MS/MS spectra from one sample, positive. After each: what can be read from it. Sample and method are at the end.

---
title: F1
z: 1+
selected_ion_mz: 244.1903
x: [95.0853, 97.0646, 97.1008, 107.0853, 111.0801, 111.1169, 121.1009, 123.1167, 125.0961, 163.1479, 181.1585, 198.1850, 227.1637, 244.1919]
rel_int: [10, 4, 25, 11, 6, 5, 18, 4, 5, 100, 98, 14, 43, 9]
ann: ["C7H11+", "C6H9O+", "C7H13+", "C8H11+", "C7H11O+", "C8H15+", "C9H13+", null, "C8H13O+", "C12H19+ loss of CH7NO3", "C12H21O+ loss of CH5NO2", "C12H24NO+ loss of CH2O2", "C13H23O3+ loss of NH3", "C13H26NO3+ precursor"]
The ion is C13H26NO3+. Estimated probability 1.00. Observed at 10.3 min.

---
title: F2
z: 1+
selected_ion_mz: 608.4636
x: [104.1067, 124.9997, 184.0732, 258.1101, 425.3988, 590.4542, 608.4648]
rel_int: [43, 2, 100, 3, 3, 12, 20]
ann: ["C5H14NO+", null, "C5H15NO4P+", null, null, "C32H65NO6P+ loss of H2O", "C32H67NO7P+ precursor"]
Level 3: LPC 24:0 | C32H66NO7P | [M+H]+. Observed at 15.7 min.

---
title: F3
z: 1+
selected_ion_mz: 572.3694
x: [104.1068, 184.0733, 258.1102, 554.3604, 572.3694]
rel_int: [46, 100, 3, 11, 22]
ann: ["C5H14NO+", "C5H15NO4P+", null, "C30H53NO6P+ loss of H2O", "C30H55NO7P+ precursor"]
Fragments are those of a lysophosphatidylcholine. Mass fits LPC 22:4, C30H54NO7P, as [M+H]+. Observed at 7.6 min.

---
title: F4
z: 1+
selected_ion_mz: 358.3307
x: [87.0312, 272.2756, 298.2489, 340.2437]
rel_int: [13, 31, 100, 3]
The ion is C21H44NO3+. Estimated probability 0.94. Observed at 10.6 min.
Candidates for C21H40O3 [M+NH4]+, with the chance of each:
  0.07 2-methoxyethyl (Z)-octadec-9-enoate, CCCCCCCCC=CCCCCCCCC(=O)OCCOC
  0.03 3-hydroxypropyl (E)-octadec-9-enoate, CCCCCCCCC=CCCCCCCCC(=O)OCCCO
  0.90 other

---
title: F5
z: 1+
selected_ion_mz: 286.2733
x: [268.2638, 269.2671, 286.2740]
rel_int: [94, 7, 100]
ann: ["C17H34NO+ loss of H2O", null, "C17H36NO2+ precursor"]
Likely formula C17H35NO2 ([M+H]+, ion C17H36NO2+). Estimated probability 0.91. Observed at 8.6 min.

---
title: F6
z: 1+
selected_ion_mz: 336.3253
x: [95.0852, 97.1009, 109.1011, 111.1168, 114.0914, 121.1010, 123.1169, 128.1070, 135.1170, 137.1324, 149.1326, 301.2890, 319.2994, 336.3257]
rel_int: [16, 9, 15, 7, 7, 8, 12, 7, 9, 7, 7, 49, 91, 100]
ann: ["C7H11+", "C7H13+", "C8H13+", "C8H15+", "C6H12NO+", "C9H13+", "C9H15+", "C7H14NO+", "C10H15+", "C10H17+", "C11H17+", "C22H37+ loss of H2O + NH3", "C22H39O+ loss of NH3", "C22H42NO+ precursor"]
The ion is C22H42NO+. Estimated probability 0.98. Observed at 11.9 min.

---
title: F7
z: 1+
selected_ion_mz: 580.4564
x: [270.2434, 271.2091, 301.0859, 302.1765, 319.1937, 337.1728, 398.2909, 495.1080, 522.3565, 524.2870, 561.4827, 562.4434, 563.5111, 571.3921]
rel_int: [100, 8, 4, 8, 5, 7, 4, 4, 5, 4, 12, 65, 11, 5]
ann: ["C16H32NO2+", null, null, null, null, null, "C22H40NO5+", null, null, null, null, null, null, null]
The ion is C34H62NO6+. Estimated probability 0.92. Observed at 12.5 min.

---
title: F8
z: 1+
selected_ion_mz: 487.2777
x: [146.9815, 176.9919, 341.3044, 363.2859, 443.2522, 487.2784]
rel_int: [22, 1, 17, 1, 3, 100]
ann: ["C2H5NaO4P+", null, "C21H41O3+", null, "C21H41NaO6P+ loss of C2H4O", "C23H45NaO7P+ precursor"]
Likely formula C23H45O7P ([M+Na]+, ion C23H45NaO7P+). Estimated probability 0.90. Observed at 9.1 min.
Candidates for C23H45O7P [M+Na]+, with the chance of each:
  0.19 CCCCCCCCCCCCCCCCCC(=O)OCC(O)COP1(=O)OCCO1 (in silico)
  0.81 other

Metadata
Species: Homo sapiens
Run details: material: plasma; method: LC-MS positive mode, Orbitrap Velos, CSH column; extract: modified Folch chloroform/methanol
Title: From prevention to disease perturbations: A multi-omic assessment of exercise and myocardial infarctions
